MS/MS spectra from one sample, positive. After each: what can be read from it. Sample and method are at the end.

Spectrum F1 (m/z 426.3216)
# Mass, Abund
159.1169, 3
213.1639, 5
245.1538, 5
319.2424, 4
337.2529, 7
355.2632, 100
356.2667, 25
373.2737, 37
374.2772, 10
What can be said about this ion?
cholic acid, C24H40O5, [M+NH4]+, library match (level 2). SMILES CC(CCC(=O)O)C1CCC2C3C(O)CC4CC(O)CCC4(C)C3CC(O)C12C. RT = 334 s.
Fragment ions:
- 159.1169 C12H15+
- 213.1639 C16H21+
- 337.2529 C24H33O+ loss of H11NO4
- 355.2632 C24H35O2+ loss of H9NO3
- 373.2737 C24H37O3+ loss of 2 H2O + NH3

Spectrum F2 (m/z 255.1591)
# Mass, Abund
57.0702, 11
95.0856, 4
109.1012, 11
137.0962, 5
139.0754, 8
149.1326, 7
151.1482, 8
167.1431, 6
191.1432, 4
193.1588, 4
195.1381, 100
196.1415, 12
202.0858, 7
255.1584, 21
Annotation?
The ion is C14H23O4+. (p = 0.99). RT = 325 s.
Fragment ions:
- 57.0702 C4H9+
- 95.0856 C7H11+
- 109.1012 C8H13+
- 137.0962 C9H13O+
- 139.0754 C8H11O2+
- 149.1326 C11H17+
- 151.1482 C11H19+
- 167.1431 C11H19O+ loss of C3H4O3
- 195.1381 C12H19O2+ loss of C2H4O2
- 255.1584 precursor

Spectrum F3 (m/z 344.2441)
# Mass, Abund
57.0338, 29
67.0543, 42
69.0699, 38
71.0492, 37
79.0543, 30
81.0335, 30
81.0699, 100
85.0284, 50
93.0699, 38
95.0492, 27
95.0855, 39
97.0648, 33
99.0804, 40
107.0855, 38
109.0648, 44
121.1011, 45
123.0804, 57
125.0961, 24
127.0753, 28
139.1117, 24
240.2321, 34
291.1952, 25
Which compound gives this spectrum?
The ion is C18H34NO5+. (p = 1.00). RT = 322 s.
Fragment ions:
- 57.0338 C3H5O+
- 67.0543 C5H7+
- 69.0699 C5H9+
- 71.0492 C4H7O+
- 79.0543 C6H7+
- 81.0335 C5H5O+
- 81.0699 C6H9+
- 85.0284 C4H5O2+
- 93.0699 C7H9+
- 95.0492 C6H7O+
- 95.0855 C7H11+
- 97.0648 C6H9O+
- 99.0804 C6H11O+
- 107.0855 C8H11+
- 109.0648 C7H9O+
- 121.1011 C9H13+
- 123.0804 C8H11O+
- 125.0961 C8H13O+
- 127.0753 C7H11O2+
- 139.1117 C9H15O+
- 240.2321 C15H30NO+
- 291.1952 C18H27O3+ loss of 2 H2O + NH3

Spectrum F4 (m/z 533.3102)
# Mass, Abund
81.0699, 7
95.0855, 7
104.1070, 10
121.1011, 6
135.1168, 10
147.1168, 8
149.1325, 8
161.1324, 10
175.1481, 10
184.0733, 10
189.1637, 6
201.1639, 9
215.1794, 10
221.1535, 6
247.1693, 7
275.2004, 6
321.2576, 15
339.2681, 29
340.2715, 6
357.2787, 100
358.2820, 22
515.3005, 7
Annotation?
Ion C30H45O8+, likely [M+H-2H2O]+ of C30H48O10; structure open. (p = 0.87). RT = 331 s.
Fragment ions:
- 81.0699 C6H9+
- 95.0855 C7H11+
- 121.1011 C9H13+
- 135.1168 C10H15+
- 147.1168 C11H15+
- 149.1325 C11H17+
- 161.1324 C12H17+
- 175.1481 C13H19+
- 184.0733 C9H12O4+•
- 189.1637 C14H21+
- 201.1639 C15H21+
- 215.1794 C16H23+
- 221.1535 C14H21O2+
- 247.1693 C16H23O2+
- 275.2004 C18H27O2+
- 321.2576 C24H33+
- 339.2681 C24H35O+
- 357.2787 C24H37O2+
- 515.3005 C30H43O7+ loss of H2O

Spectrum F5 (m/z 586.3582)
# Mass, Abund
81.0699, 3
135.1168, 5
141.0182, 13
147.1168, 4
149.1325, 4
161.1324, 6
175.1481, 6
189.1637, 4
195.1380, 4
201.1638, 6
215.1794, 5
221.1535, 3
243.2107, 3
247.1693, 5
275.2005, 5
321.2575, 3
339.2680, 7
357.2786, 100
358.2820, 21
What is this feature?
Ion C30H52NO10+, likely [M+NH4]+ of C30H48O10; structure open. (p = 0.99). RT = 330 s.
Candidates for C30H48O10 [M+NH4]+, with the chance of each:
- CC(CCC(=O)O)C1CCC2C3C(O)CC4CC(OC5OC(C(=O)O)C(O)C(O)C5O)CCC4(C)C3CCC12C (14%)
- chenodeoxycholoyl-24-O-(beta-glucuronate), CC(CCC(=O)OC1OC(C(=O)O)C(O)C(O)C1O)C1CCC2C3C(O)CC4CC(O)CCC4(C)C3CCC12C (11%)
- hyodeoxycholate 6-O-(beta-glucuronate), CC(CCC(=O)O)C1CCC2C3CC(OC4OC(C(=O)O)C(O)C(O)C4O)C4CC(O)CCC4(C)C3CCC12C (6%)
- deoxycholic acid 3-glucuronide, CC(CCC(=O)O)C1CCC2C3CCC4CC(OC5OC(C(=O)O)C(O)C(O)C5O)CCC4(C)C3CC(O)C12C (5%)
- something else (64%)
Fragment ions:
- 135.1168 C10H15+
- 141.0182 C6H5O4+
- 149.1325 C11H17+
- 161.1324 C12H17+
- 175.1481 C13H19+
- 195.1380 C12H19O2+
- 201.1638 C15H21+
- 215.1794 C16H23+
- 247.1693 C16H23O2+
- 275.2005 C18H27O2+
- 357.2786 C24H37O2+

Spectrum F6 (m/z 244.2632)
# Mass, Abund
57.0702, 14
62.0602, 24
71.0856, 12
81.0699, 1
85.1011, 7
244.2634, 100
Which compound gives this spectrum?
The ion is C15H34NO+. (p = 1.00). RT = 323 s.
Fragment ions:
- 57.0702 C4H9+
- 62.0602 C2H8NO+
- 71.0856 C5H11+
- 85.1011 C6H13+
- 244.2634 precursor

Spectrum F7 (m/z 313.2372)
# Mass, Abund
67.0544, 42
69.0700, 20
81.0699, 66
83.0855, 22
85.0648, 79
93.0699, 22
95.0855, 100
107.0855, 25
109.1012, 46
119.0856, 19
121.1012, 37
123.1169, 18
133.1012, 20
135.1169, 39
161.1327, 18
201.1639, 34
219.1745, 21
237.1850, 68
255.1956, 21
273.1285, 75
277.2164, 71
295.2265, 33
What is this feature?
The ion is C18H33O4+. (p = 1.00). RT = 349 s.
Fragment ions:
- 67.0544 C5H7+
- 69.0700 C5H9+
- 81.0699 C6H9+
- 83.0855 C6H11+
- 85.0648 C5H9O+
- 93.0699 C7H9+
- 95.0855 C7H11+
- 107.0855 C8H11+
- 109.1012 C8H13+
- 119.0856 C9H11+
- 121.1012 C9H13+
- 123.1169 C9H15+
- 133.1012 C10H13+
- 135.1169 C10H15+
- 161.1327 C12H17+
- 201.1639 C15H21+
- 219.1745 C15H23O+ loss of C3H10O3
- 237.1850 C15H25O2+ loss of C3H8O2
- 255.1956 C15H27O3+ loss of C3H6O
- 277.2164 C18H29O2+ loss of 2 H2O
- 295.2265 C18H31O3+ loss of H2O

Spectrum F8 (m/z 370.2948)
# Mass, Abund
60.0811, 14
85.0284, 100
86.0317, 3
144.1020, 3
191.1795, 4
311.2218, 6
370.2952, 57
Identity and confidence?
Level 3: CAR 14:1 | C21H39NO4 | [M+H]+. RT = 349 s.
Fragment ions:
- 60.0811 C3H10N+
- 85.0284 C4H5O2+
- 311.2218 C18H31O4+ loss of C3H9N
- 370.2952 precursor

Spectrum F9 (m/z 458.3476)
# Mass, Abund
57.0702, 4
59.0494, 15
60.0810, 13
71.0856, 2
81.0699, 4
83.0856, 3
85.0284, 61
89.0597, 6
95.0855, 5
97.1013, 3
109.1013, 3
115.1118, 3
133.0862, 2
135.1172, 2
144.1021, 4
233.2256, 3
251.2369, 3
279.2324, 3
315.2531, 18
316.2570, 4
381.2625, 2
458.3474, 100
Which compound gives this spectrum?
[M+H]+ of CAR 18:1;O2, C25H47NO6 (rule-based lipid annotation). Only the carbons, unsaturation and extra oxygens of the chain are known. RT = 345 s.
Fragment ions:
- 57.0702 C4H9+
- 59.0494 C3H7O+
- 60.0810 C3H10N+
- 81.0699 C6H9+
- 83.0856 C6H11+
- 85.0284 C4H5O2+
- 95.0855 C7H11+
- 97.1013 C7H13+
- 109.1013 C8H13+
- 115.1118 C7H15O+
- 144.1021 C7H14NO2+
- 233.2256 C17H29+
- 251.2369 C17H31O+
- 279.2324 C18H31O2+
- 315.2531 C18H35O4+
- 458.3474 precursor

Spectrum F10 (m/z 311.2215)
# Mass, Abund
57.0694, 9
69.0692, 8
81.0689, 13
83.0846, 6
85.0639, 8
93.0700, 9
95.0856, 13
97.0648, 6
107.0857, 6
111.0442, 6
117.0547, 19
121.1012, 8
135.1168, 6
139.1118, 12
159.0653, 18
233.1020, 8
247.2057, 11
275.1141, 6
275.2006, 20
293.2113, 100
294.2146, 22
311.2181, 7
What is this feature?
The ion is C18H31O4+. (p = 0.99). RT = 334 s.
Fragment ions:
- 57.0694 C4H9+
- 69.0692 C5H9+
- 81.0689 C6H9+
- 83.0846 C6H11+
- 85.0639 C5H9O+
- 93.0700 C7H9+
- 95.0856 C7H11+
- 97.0648 C6H9O+
- 107.0857 C8H11+
- 111.0442 C6H7O2+
- 117.0547 C5H9O3+
- 121.1012 C9H13+
- 135.1168 C10H15+
- 139.1118 C9H15O+
- 159.0653 C7H11O4+
- 247.2057 C17H27O+ loss of CH2O2 + H2O
- 275.2006 C18H27O2+ loss of 2 H2O
- 293.2113 C18H29O3+ loss of H2O
- 311.2181 precursor

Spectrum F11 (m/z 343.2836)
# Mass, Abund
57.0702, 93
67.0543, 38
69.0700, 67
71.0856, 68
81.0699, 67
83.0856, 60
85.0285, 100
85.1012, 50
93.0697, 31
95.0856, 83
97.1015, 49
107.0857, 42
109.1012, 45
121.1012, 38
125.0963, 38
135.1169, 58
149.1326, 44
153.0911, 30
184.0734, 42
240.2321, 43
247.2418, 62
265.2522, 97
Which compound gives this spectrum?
Level 3: related to the [M+H]+ ion of Methyl 12-hydroxyoctadecanoate, CCCCCCC(O)CCCCCCCCCCC(=O)OC, with +CO (+27.9949 Da). Likely C20H38O4, observed as [M+H]+. The formula is firmer than the structure. RT = 336 s.
Fragment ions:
- 57.0702 C4H9+
- 67.0543 C5H7+
- 69.0700 C5H9+
- 71.0856 C5H11+
- 81.0699 C6H9+
- 83.0856 C6H11+
- 85.0285 C4H5O2+
- 85.1012 C6H13+
- 93.0697 C7H9+
- 95.0856 C7H11+
- 97.1015 C7H13+
- 107.0857 C8H11+
- 109.1012 C8H13+
- 121.1012 C9H13+
- 125.0963 C8H13O+
- 135.1169 C10H15+
- 149.1326 C11H17+
- 153.0911 C9H13O2+
- 247.2418 C18H31+ loss of C2H8O4
- 265.2522 C18H33O+ loss of C2H6O3

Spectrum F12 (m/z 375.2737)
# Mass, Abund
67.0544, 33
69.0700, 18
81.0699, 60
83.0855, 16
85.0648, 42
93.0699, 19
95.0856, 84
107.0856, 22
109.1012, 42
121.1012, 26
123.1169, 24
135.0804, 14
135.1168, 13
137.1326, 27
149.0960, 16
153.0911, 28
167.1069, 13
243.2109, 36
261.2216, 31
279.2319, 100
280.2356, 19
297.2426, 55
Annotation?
Ion C20H39O6+, likely [M+H]+ of C20H38O6; structure open. (p = 0.99). RT = 341 s.
Fragment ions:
- 67.0544 C5H7+
- 69.0700 C5H9+
- 81.0699 C6H9+
- 83.0855 C6H11+
- 85.0648 C5H9O+
- 93.0699 C7H9+
- 95.0856 C7H11+
- 107.0856 C8H11+
- 109.1012 C8H13+
- 121.1012 C9H13+
- 123.1169 C9H15+
- 135.0804 C9H11O+
- 135.1168 C10H15+
- 137.1326 C10H17+
- 149.0960 C10H13O+
- 153.0911 C9H13O2+
- 167.1069 C10H15O2+
- 243.2109 C18H27+
- 261.2216 C18H29O+
- 279.2319 C18H31O2+ loss of C2H8O4
- 297.2426 C18H33O3+ loss of C2H6O3

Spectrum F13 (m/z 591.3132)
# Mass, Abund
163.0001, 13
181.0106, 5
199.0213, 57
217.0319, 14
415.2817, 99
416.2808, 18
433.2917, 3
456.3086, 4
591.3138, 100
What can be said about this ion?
Ion C30H48NaO10+, likely [M+Na]+ of C30H48O10; structure open. (p = 0.96). RT = 330 s.
Candidates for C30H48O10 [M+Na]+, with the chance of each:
- chenodeoxycholoyl-24-O-(beta-glucuronate), CC(CCC(=O)OC1OC(C(=O)O)C(O)C(O)C1O)C1CCC2C3C(O)CC4CC(O)CCC4(C)C3CCC12C (18%)
- hyodeoxycholate 6-O-(beta-glucuronate), CC(CCC(=O)O)C1CCC2C3CC(OC4OC(C(=O)O)C(O)C(O)C4O)C4CC(O)CCC4(C)C3CCC12C (10%)
- CC(CCC(=O)O)C1CCC2C3C(O)CC4CC(OC5OC(C(=O)O)C(O)C(O)C5O)CCC4(C)C3CCC12C (7%)
- deoxycholoyl-24-O-(beta-glucuronate), CC(CCC(=O)OC1OC(C(=O)O)C(O)C(O)C1O)C1CCC2C3CCC4CC(O)CCC4(C)C3CC(O)C12C (7%)
- something else (58%)
Fragment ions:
- 163.0001 C6H4NaO4+
- 181.0106 C6H6NaO5+
- 199.0213 C6H8NaO6+
- 217.0319 C6H10NaO7+
- 415.2817 C24H40NaO4+
- 591.3138 precursor

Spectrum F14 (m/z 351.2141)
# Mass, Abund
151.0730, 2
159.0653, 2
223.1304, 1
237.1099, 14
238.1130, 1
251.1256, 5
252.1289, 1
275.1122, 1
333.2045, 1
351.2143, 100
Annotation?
Ion C18H32NaO5+, likely [M+Na]+ of C18H32O5; structure open. (p = 0.96). RT = 335 s.
Fragment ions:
- 151.0730 C7H12NaO2+
- 159.0653 C7H11O4+
- 223.1304 C11H20NaO3+
- 237.1099 C11H18NaO4+
- 251.1256 C12H20NaO4+
- 333.2045 C18H30NaO4+ loss of H2O
- 351.2143 precursor

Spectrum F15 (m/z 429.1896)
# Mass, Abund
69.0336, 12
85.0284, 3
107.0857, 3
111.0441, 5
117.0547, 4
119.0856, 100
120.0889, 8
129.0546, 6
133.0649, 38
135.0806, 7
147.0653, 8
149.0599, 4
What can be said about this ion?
The ion is C24H29O7+. (p = 0.94). RT = 337 s.
Fragment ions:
- 69.0336 C4H5O+
- 111.0441 C6H7O2+
- 119.0856 C9H11+
- 129.0546 C6H9O3+
- 133.0649 C9H9O+
- 135.0806 C9H11O+
- 147.0653 C6H11O4+
- 149.0599 C9H9O2+

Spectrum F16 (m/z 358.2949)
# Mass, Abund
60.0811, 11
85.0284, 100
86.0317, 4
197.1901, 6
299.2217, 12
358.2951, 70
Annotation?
[M+H]+ of CAR 13:0, C20H39NO4 (rule-based lipid annotation). RT = 345 s.
Fragment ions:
- 60.0811 C3H10N+
- 85.0284 C4H5O2+
- 197.1901 C13H25O+
- 299.2217 C17H31O4+ loss of C3H9N
- 358.2951 precursor

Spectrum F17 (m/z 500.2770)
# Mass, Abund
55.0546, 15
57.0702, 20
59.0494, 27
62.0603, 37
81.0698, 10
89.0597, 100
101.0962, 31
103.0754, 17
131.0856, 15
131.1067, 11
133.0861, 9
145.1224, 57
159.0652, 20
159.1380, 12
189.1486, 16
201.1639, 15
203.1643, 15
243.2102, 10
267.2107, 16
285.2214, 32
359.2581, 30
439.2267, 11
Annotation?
Lipid: LPE 20:5 (C25H42NO7P, [M+H]+). Double-bond position and branching are not determined. RT = 337 s.
Fragment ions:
- 55.0546 C4H7+
- 57.0702 C4H9+
- 59.0494 C3H7O+
- 62.0603 C2H8NO+
- 81.0698 C6H9+
- 101.0962 C6H13O+
- 103.0754 C5H11O2+
- 131.0856 C10H11+
- 131.1067 C7H15O2+
- 145.1224 C8H17O2+
- 159.0652 C7H11O4+
- 159.1380 C9H19O2+
- 189.1486 C10H21O3+
- 201.1639 C15H21+
- 203.1643 C11H23O3+
- 243.2102 C18H27+
- 267.2107 C20H27+
- 285.2214 C20H29O+
- 359.2581 C23H35O3+

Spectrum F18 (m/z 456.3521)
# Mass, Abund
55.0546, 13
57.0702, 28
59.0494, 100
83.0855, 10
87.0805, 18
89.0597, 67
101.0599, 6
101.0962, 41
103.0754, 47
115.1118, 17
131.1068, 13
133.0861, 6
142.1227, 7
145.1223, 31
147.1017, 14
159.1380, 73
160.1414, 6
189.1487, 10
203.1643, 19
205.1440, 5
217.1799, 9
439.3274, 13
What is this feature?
Ion C22H50NO8+, likely [M+NH4]+ of C22H46O8; structure open. (p = 0.97). RT = 341 s.
Fragment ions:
- 55.0546 C4H7+
- 57.0702 C4H9+
- 59.0494 C3H7O+
- 83.0855 C6H11+
- 87.0805 C5H11O+
- 89.0597 C4H9O2+
- 101.0599 C5H9O2+
- 101.0962 C6H13O+
- 103.0754 C5H11O2+
- 115.1118 C7H15O+
- 131.1068 C7H15O2+
- 133.0861 C6H13O3+
- 145.1223 C8H17O2+
- 147.1017 C7H15O3+
- 159.1380 C9H19O2+
- 189.1487 C10H21O3+
- 203.1643 C11H23O3+
- 205.1440 C10H21O4+
- 217.1799 C12H25O3+
- 439.3274 C22H47O8+ loss of NH3

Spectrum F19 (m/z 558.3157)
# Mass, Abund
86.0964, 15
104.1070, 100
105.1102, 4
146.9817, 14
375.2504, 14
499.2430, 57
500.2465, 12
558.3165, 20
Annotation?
Ion C26H50NNaO8P+, likely [M+Na]+ of C26H50NO8P; structure open. (p = 0.98). RT = 326 s.
Fragment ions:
- 86.0964 C5H12N+
- 104.1070 C5H14NO+
- 146.9817 C2H5NaO4P+
- 375.2504 C21H36NaO4+
- 499.2430 C23H41NaO8P+ loss of C3H9N
- 558.3165 precursor

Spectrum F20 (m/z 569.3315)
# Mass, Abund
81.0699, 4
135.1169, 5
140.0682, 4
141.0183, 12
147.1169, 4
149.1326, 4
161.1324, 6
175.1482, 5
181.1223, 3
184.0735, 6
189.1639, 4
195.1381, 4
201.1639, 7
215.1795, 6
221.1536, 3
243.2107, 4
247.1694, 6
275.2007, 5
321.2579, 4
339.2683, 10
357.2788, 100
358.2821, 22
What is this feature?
Putatively 23-carboxy-7-hydroxy-24-norcholan-3-yl b-D-glucopyranosiduronic acid (C30H48O10, [M+H]+): OC1CC2CC(OC3OC(C(=O)O)C(O)C(O)C3O)CCC2(C)C2CCC3(C)C(C(C)CCC(=O)O)CCC3C12 The isomer CC(CCC(=O)O)C1CCC2C3CCC4CC(OC5OC(C(=O)O)C(O)C(O)C5O)CCC4(C)C3CC(O)C12C fits about as well. RT = 331 s.
Fragment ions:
- 135.1169 C10H15+
- 141.0183 C6H5O4+
- 147.1169 C11H15+
- 149.1326 C11H17+
- 161.1324 C12H17+
- 175.1482 C13H19+
- 181.1223 C11H17O2+
- 189.1639 C14H21+
- 195.1381 C12H19O2+
- 201.1639 C15H21+
- 215.1795 C16H23+
- 221.1536 C14H21O2+
- 243.2107 C18H27+
- 247.1694 C16H23O2+
- 275.2007 C18H27O2+
- 339.2683 C24H35O+
- 357.2788 C24H37O2+

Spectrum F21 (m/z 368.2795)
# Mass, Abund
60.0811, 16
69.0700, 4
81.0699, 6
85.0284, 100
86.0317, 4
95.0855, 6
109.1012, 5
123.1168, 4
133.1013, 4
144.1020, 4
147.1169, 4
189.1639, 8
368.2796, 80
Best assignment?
CAR 14:2, C21H37NO4, [M+H]+; acylcarnitine by its class-specific fragments. The chain is known only by its carbons and double bonds. RT = 334 s.
Fragment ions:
- 60.0811 C3H10N+
- 81.0699 C6H9+
- 85.0284 C4H5O2+
- 95.0855 C7H11+
- 109.1012 C8H13+
- 123.1168 C9H15+
- 147.1169 C11H15+
- 189.1639 C14H21+
- 368.2796 precursor

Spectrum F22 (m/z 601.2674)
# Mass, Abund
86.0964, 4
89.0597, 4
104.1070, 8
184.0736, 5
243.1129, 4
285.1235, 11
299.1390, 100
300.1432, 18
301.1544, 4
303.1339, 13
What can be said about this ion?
The ion is C33H37N4O7+. (p = 0.95). RT = 325 s.
Fragment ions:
- 104.1070 C5H14NO+
- 243.1129 C14H15N2O2+
- 285.1235 C16H17N2O3+
- 299.1390 C17H19N2O3+
- 301.1544 C17H21N2O3+
- 303.1339 C16H19N2O4+

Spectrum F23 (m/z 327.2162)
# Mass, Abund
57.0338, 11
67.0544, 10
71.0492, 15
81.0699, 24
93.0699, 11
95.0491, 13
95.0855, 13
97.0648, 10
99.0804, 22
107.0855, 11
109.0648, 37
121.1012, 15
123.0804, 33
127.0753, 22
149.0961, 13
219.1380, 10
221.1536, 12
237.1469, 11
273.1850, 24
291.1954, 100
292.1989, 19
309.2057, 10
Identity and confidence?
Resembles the [M+H-H2O]+ spectrum of FA 18:2;O3 (m/z 311.2217); the precursor differs by +O. That gives C18H31O5+. The link is tentative. RT = 322 s.
Fragment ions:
- 67.0544 C5H7+
- 71.0492 C4H7O+
- 81.0699 C6H9+
- 93.0699 C7H9+
- 95.0491 C6H7O+
- 95.0855 C7H11+
- 97.0648 C6H9O+
- 99.0804 C6H11O+
- 107.0855 C8H11+
- 109.0648 C7H9O+
- 121.1012 C9H13+
- 123.0804 C8H11O+
- 127.0753 C7H11O2+
- 149.0961 C10H13O+
- 273.1850 C18H25O2+ loss of 3 H2O
- 291.1954 C18H27O3+ loss of 2 H2O
- 309.2057 C18H29O4+ loss of H2O

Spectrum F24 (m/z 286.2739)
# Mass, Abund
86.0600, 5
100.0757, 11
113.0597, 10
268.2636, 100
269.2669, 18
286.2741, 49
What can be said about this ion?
Ion C17H36NO2+, likely [M+H]+ of C17H35NO2; structure open. (p = 0.93). RT = 339 s.
Fragment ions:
- 86.0600 C4H8NO+
- 100.0757 C5H10NO+
- 113.0597 C6H9O2+
- 268.2636 C17H34NO+ loss of H2O
- 286.2741 precursor

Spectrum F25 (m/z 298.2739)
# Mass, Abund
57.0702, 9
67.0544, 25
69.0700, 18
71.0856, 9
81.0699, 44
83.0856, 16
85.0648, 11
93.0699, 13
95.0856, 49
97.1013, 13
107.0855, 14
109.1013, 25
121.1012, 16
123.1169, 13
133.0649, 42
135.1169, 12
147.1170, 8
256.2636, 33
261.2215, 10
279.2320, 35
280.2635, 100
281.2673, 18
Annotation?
Ion C18H36NO2+, likely [M+H]+ of C18H35NO2; structure open. (p = 0.75). RT = 340 s.
Fragment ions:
- 57.0702 C4H9+
- 67.0544 C5H7+
- 69.0700 C5H9+
- 71.0856 C5H11+
- 81.0699 C6H9+
- 83.0856 C6H11+
- 85.0648 C5H9O+
- 93.0699 C7H9+
- 95.0856 C7H11+
- 97.1013 C7H13+
- 107.0855 C8H11+
- 109.1013 C8H13+
- 121.1012 C9H13+
- 123.1169 C9H15+
- 135.1169 C10H15+
- 147.1170 C11H15+
- 256.2636 C16H34NO+ loss of C2H2O
- 280.2635 C18H34NO+ loss of H2O

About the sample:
Species: Baboon
Instrument: Q Exactive
Preparation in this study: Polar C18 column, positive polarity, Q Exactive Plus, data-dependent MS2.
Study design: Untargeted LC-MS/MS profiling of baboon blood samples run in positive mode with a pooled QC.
Sample metadata: method: Polar C18, positive polarity, Q Exactive Plus, ddMS2; material: blood
Dataset: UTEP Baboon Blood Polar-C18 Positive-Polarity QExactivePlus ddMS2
